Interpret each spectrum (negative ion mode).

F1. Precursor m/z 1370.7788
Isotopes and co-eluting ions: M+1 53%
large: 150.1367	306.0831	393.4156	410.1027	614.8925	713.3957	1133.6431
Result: Not annotated. Observed at 524 s.

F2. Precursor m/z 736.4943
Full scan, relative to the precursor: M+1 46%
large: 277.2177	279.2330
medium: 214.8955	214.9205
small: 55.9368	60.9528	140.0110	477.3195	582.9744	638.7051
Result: [M-H]- of PE 18:2_18:3, C41H72NO8P (rule-based lipid annotation). Observed at 534 s.
Peaks:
  279.2330 C18H31O2-
  277.2177 C18H29O2-

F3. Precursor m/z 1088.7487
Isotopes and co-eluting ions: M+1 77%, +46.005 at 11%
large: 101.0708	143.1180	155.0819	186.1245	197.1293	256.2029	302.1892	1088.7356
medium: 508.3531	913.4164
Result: Unknown. Observed at 537 s.

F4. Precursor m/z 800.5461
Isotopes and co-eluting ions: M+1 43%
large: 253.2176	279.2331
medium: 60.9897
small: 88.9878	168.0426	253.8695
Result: Ion C43H79NO10P-, likely [M+HCOO]- of C42H78NO8P; structure open. Class: Glycerophospholipids. Observed at 538 s.
Peaks:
  279.2331 C18H31O2-
  253.2176 C16H29O2-

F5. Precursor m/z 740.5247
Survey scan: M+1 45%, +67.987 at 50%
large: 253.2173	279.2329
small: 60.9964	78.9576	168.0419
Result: Ion C41H75NO8P-, likely [M-H]- of C41H76NO8P; structure open. Class: Glycerophospholipids. Observed at 538 s.
Peaks:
  279.2329 C18H31O2-
  253.2173 C16H29O2-

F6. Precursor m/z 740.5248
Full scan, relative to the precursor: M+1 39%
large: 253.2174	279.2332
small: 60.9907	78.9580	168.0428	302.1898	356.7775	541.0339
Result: Ion C41H75NO8P-, likely [M-H]- of C41H76NO8P; structure open. Class: Glycerophospholipids. Observed at 550 s.
Peaks:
  302.1898 C15H29NO3P-
  279.2332 C18H31O2-
  253.2174 C16H29O2-
  168.0428 C4H11NO4P-

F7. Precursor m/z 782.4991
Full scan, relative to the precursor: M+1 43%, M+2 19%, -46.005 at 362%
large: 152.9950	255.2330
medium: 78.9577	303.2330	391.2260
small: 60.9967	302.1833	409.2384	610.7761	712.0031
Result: The ion is C42H73NO10P-. Class: Glycerophospholipids. This ion alone may not settle the call. Observed at 550 s.
Peaks:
  391.2260 C19H36O6P-
  303.2330 C20H31O2-
  255.2330 C16H31O2-

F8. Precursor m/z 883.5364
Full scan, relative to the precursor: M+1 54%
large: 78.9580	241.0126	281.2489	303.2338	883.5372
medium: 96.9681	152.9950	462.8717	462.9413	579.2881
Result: Fragments are those of a phosphatidylinositol. Mass fits PI 18:1_20:4, C47H81O13P, as [M-H]-. Observed at 553 s.
Peaks:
  883.5372 C47H80O13P- precursor
  303.2338 C20H31O2-
  281.2489 C18H33O2-
  241.0126 C6H10O8P-

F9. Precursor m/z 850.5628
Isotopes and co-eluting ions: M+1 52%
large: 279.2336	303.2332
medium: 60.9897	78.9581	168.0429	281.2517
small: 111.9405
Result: Ion C47H81NO10P-, likely [M+HCOO]- of C46H80NO8P; structure open. Class: Glycerophospholipids. Observed at 553 s.
Peaks:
  303.2332 C20H31O2-
  279.2336 C18H31O2-
  168.0429 C4H11NO4P-

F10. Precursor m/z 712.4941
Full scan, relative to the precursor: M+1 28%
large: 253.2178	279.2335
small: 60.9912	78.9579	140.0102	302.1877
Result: Ion C39H71NO8P-, likely [M-H]- of C39H72NO8P; structure open. Class: Glycerophospholipids. Observed at 553 s.
Peaks:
  279.2335 C18H31O2-
  253.2178 C16H29O2-

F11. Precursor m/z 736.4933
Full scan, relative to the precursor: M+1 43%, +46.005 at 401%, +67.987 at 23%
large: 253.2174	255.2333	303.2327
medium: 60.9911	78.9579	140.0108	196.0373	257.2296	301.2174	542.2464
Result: Level 3: PE 36:5 | C41H72NO8P | [M-H]-. Observed at 555 s.
Peaks:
  303.2327 C20H31O2-
  301.2174 C20H29O2-
  257.2296 C19H29-
  255.2333 C16H31O2-
  253.2174 C16H29O2-

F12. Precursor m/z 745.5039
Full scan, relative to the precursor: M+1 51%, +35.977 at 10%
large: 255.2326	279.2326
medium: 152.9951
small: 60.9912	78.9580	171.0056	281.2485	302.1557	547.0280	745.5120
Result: Level 3: PG 16:0_18:2 | C40H75O10P | [M-H]-. Observed at 555 s.
Peaks:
  745.5120 C40H74O10P- precursor
  281.2485 C18H33O2-

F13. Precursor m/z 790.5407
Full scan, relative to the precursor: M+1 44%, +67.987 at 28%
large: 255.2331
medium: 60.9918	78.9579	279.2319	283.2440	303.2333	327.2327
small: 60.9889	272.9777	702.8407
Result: The ion is C45H77NO8P-. This ion alone may not settle the call. Observed at 559 s.
Peaks:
  303.2333 C20H31O2-
  283.2440 C21H31-
  255.2331 C16H31O2-

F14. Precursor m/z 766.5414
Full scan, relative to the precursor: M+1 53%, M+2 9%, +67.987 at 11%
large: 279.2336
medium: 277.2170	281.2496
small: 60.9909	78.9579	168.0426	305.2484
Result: Ion C43H77NO8P-, likely [M-H]- of C43H78NO8P; structure open. Class: Glycerophospholipids. Observed at 562 s.
Peaks:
  305.2484 C20H33O2-
  281.2496 C18H33O2-
  279.2336 C18H31O2-
Structure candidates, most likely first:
  CCCCCC=CCC=CCCCCCCCC(=O)OCC(COP(=O)(O)OCCN(C)C)OC(=O)CCCCCCCC=CCC=CCCCCC as [M-H]- 0.30
  CCCCCC=CCC=CCCCCCCCC(=O)OCC(OC(=O)CCCCCCCC=CCC=CCCCCC)OP(=O)(O)OCC[N+](C)(C)C as [M-H]- 0.14
  something else 0.56

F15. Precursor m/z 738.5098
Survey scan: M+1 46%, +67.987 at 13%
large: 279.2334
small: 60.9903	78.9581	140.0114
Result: phosphatidylethanolamine; PE 18:2_18:2; C41H74NO8P; [M-H]-. Double-bond positions are not determined. Observed at 562 s.
Peaks:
  279.2334 C18H31O2-
  140.0114 C2H7NO4P-

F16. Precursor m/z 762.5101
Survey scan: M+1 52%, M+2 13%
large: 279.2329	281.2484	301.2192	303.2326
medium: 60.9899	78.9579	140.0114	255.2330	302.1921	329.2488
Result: phosphatidylethanolamine; PE 38:6; C43H74NO8P; [M-H]-. Observed at 567 s.
Peaks:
  329.2488 C22H33O2-
  302.1921 C22H24N-
  301.2192 C20H29O2-
  281.2484 C18H33O2-
  279.2329 C18H31O2-
  255.2330 C16H31O2-
  140.0114 C2H7NO4P-

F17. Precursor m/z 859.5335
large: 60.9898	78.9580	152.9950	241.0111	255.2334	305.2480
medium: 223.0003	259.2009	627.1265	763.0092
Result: Lipid: PI 16:0_20:3 (C45H81O13P, [M-H]-). Observed at 567 s.
Peaks:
  255.2334 C16H31O2-

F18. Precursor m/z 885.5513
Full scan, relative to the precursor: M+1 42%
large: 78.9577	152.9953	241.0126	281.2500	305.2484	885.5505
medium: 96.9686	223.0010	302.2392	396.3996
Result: Level 3: PI 18:1_20:3 | C47H83O13P | [M-H]-. Observed at 569 s.
Peaks:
  885.5505 C47H82O13P- precursor
  305.2484 C20H33O2-
  281.2500 C18H33O2-
  241.0126 C6H10O8P-

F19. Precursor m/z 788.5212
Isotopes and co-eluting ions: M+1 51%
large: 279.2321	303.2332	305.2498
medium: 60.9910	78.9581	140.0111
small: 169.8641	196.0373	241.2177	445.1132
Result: Head-group and chain ions give phosphatidylethanolamine: PE 20:3_20:4, C45H76NO8P, [M-H]-. Observed at 569 s.
Peaks:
  305.2498 C20H33O2-
  303.2332 C20H31O2-
  241.2177 C15H29O2-
  140.0111 C6H4O4-•

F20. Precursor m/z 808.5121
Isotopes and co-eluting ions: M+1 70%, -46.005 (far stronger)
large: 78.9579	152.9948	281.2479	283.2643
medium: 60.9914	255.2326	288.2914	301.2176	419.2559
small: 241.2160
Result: Level 3: PS 38:5 | C44H76NO10P | [M-H]-. Observed at 572 s.
Peaks:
  301.2176 C20H29O2-
  288.2914 C17H38NO2-
  283.2643 C18H35O2-

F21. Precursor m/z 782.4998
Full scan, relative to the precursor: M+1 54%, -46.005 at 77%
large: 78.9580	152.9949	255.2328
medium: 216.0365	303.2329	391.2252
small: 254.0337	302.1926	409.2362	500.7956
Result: The ion is C42H73NO10P-. Class: Glycerophospholipids. Observed at 573 s.
Peaks:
  409.2362 C19H38O7P-
  391.2252 C19H36O6P-
  303.2329 C20H31O2-
  302.1926 C22H24N-
  255.2328 C16H31O2-

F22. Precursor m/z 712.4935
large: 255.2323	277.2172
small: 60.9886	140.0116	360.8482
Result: Level 3: PE 16:0_18:3 | C39H72NO8P | [M-H]-. Observed at 579 s.
Peaks:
  277.2172 C18H29O2-
  140.0116 C2H7NO4P-

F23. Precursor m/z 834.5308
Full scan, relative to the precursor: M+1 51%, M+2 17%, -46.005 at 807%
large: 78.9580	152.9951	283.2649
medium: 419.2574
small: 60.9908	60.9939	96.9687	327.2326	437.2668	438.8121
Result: The ion is C46H77NO10P-. Class: Glycerophospholipids. Observed at 584 s.
Peaks:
  419.2574 C21H40O6P-
  283.2649 C18H35O2-
  60.9939 CHO3-

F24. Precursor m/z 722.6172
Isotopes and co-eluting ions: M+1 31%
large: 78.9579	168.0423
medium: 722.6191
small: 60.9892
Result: Not annotated. Observed at 586 s.

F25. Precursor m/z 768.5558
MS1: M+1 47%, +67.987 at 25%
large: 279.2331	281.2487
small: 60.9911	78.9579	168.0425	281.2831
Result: Ion C43H79NO8P-, likely [M-H]- of C43H80NO8P; structure open. Class: Glycerophospholipids. Observed at 590 s.
Peaks:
  281.2487 C18H33O2-
  279.2331 C18H31O2-
Structure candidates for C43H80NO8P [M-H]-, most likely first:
  PE-NMe2(18:2(9Z,12Z)/18:1(9Z)), CCCCCC=CCC=CCCCCCCCC(=O)OCC(COP(=O)(O)OCCN(C)C)OC(=O)CCCCCCCC=CCCCCCCCC 0.14
  PE-NMe2(18:1(9Z)/18:2(9Z,12Z)), CCCCCC=CCC=CCCCCCCCC(=O)OC(COC(=O)CCCCCCCC=CCCCCCCCC)COP(=O)(O)OCCN(C)C 0.03
  something else 0.83

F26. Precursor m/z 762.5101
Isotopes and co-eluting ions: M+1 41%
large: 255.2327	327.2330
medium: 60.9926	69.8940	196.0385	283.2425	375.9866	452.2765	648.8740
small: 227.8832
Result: [M-H]- of PE 16:0_22:6, C43H74NO8P (rule-based lipid annotation). Observed at 590 s.
Peaks:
  255.2327 C16H31O2-
  196.0385 C5H11NO5P-
  60.9926 CHO3-

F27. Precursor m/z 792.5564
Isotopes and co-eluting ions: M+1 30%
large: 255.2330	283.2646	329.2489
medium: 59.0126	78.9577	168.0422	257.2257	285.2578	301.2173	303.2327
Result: Ion C45H79NO8P-, likely [M-H]- of C45H80NO8P; structure open. Class: Glycerophospholipids. Observed at 598 s.
Peaks:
  329.2489 C22H33O2-
  303.2327 C20H31O2-
  301.2173 C20H29O2-
  283.2646 C18H35O2-
  255.2330 C16H31O2-
Structure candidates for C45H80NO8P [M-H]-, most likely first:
  PE-NMe2(16:0/22:5(4Z,7Z,10Z,13Z,16Z)), CCCCCC=CCC=CCC=CCC=CCC=CCCC(=O)OC(COC(=O)CCCCCCCCCCCCCCC)COP(=O)(O)OCCN(C)C 0.21
  PE-NMe2(22:5(4Z,7Z,10Z,13Z,16Z)/16:0), CCCCCC=CCC=CCC=CCC=CCC=CCCC(=O)OCC(COP(=O)(O)OCCN(C)C)OC(=O)CCCCCCCCCCCCCCC 0.15
  PE-NMe2(20:4(5Z,8Z,11Z,14Z)/18:1(11Z)), CCCCCC=CCC=CCC=CCC=CCCCC(=O)OCC(COP(=O)(O)OCCN(C)C)OC(=O)CCCCCCCCCC=CCCCCCC 0.06
  PE-NMe2(18:1(9Z)/20:4(8Z,11Z,14Z,17Z)), CCC=CCC=CCC=CCC=CCCCCCCC(=O)OC(COC(=O)CCCCCCCC=CCCCCCCCC)COP(=O)(O)OCCN(C)C 0.04
  something else 0.54

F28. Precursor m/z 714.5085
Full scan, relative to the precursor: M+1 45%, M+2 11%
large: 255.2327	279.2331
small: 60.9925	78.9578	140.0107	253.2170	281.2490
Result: phosphatidylethanolamine; PE 16:0_18:2; C39H74NO8P; [M-H]-. Observed at 599 s.
Peaks:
  279.2331 C18H31O2-
  255.2327 C16H31O2-

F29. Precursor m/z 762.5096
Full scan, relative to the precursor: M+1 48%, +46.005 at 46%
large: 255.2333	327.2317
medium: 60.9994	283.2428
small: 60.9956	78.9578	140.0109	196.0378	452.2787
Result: Level 3: PE 16:0_22:6 | C43H74NO8P | [M-H]-. Observed at 603 s.
Peaks:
  452.2787 C21H43NO7P-
  327.2317 C15H36O5P-
  255.2333 C16H31O2-

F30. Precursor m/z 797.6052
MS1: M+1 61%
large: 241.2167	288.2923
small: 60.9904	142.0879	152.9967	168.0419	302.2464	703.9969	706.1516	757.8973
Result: Not annotated. Observed at 603 s.

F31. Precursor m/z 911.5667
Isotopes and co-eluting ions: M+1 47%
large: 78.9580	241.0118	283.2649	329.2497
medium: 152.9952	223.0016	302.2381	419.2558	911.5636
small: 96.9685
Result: Fragments are those of a phosphatidylinositol. Mass fits PI 18:0_22:5, C49H85O13P, as [M-H]-. Double-bond positions are not determined. Observed at 606 s.
Peaks:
  911.5636 C49H84O13P- precursor
  329.2497 C22H33O2-
  283.2649 C18H35O2-
  241.0118 C6H10O8P-
  223.0016 C6H8O7P-

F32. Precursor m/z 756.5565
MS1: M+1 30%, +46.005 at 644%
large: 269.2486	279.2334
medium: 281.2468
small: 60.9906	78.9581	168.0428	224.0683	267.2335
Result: Ion C42H79NO8P-, likely [M-H]- of C42H80NO8P; structure open. Class: Glycerophospholipids. Observed at 606 s.
Peaks:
  279.2334 C18H31O2-
  269.2486 C17H33O2-
  267.2335 C17H31O2-
  168.0428 C4H11NO4P-

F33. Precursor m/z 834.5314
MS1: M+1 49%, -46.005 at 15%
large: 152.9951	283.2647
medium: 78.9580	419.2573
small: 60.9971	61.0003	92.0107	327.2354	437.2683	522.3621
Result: The ion is C46H77NO10P-. Class: Glycerophospholipids. Observed at 607 s.
Peaks:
  522.3621 C33H48NO4-
  437.2683 C21H42O7P-
  419.2573 C21H40O6P-
  327.2354 C22H31O2-
  283.2647 C18H35O2-

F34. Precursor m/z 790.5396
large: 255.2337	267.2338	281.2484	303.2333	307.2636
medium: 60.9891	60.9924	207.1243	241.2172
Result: Ion C45H77NO8P-, likely [M-H]- of C45H78NO8P; structure open. Class: Glycerophospholipids. Observed at 607 s.
Peaks:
  303.2333 C20H31O2-
  281.2484 C18H33O2-
  267.2338 C17H31O2-
  255.2337 C16H31O2-
  241.2172 C15H29O2-
  207.1243 C9H19O5-
  60.9924 CHO3-

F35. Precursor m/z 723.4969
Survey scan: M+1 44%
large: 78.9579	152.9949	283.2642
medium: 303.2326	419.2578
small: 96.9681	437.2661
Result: Ion C41H72O8P-, likely [M-H]- of C41H73O8P; structure open. Class: Glycerophospholipids. Observed at 611 s.
Peaks:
  419.2578 C21H40O6P-
  283.2642 C18H35O2-

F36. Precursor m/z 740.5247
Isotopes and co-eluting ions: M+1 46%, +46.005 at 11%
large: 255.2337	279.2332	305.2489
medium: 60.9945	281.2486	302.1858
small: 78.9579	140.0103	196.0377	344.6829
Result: Lipid: PE 36:3 (C41H76NO8P, [M-H]-). Observed at 613 s.
Peaks:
  305.2489 C20H33O2-
  281.2486 C18H33O2-
  279.2332 C18H31O2-
  255.2337 C16H31O2-

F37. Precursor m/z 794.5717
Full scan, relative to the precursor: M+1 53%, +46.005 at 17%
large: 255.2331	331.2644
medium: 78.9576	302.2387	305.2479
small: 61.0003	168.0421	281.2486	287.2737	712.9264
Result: Ion C45H81NO8P-, likely [M-H]- of C45H82NO8P; structure open. Class: Glycerophospholipids. Observed at 613 s.
Peaks:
  331.2644 C22H35O2-
  281.2486 C18H33O2-
  255.2331 C16H31O2-
Structure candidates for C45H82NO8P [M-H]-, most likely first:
  PE-NMe2(16:0/22:4(7Z,10Z,13Z,16Z)), CCCCCC=CCC=CCC=CCC=CCCCCCC(=O)OC(COC(=O)CCCCCCCCCCCCCCC)COP(=O)(O)OCCN(C)C 0.17
  PE-NMe2(22:4(7Z,10Z,13Z,16Z)/16:0), CCCCCC=CCC=CCC=CCC=CCCCCCC(=O)OCC(COP(=O)(O)OCCN(C)C)OC(=O)CCCCCCCCCCCCCCC 0.11
  PE-NMe2(20:3(8Z,11Z,14Z)/18:1(9Z)), CCCCCC=CCC=CCC=CCCCCCCC(=O)OCC(COP(=O)(O)OCCN(C)C)OC(=O)CCCCCCCC=CCCCCCCCC 0.05
  something else 0.67

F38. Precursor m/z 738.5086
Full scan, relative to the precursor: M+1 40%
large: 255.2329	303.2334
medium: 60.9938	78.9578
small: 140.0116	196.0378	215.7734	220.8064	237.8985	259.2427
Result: Head-group and chain ions give phosphatidylethanolamine: PE 16:0_20:4, C41H74NO8P, [M-H]-. Double-bond positions are not determined. Observed at 615 s.
Peaks:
  303.2334 C20H31O2-
  255.2329 C16H31O2-
  196.0378 C5H11NO5P-
  140.0116 C2H7NO4P-
  60.9938 CHO3-

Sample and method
Organism: Mus musculus
Instrument: Thermo Q Exactive HF-X Orbitrap
Sample metadata: material: liver; strain: C57BL/6J; extract: water/methanol/MTBE liquid-liquid partition; genotype: p53 K316P mutant; method: reversed phase C18 lipidomics, positive/negative switching; chromatography: Reversed phase; Acquity BEH C18 (100 x 2.1mm, 1.7um)
Dataset: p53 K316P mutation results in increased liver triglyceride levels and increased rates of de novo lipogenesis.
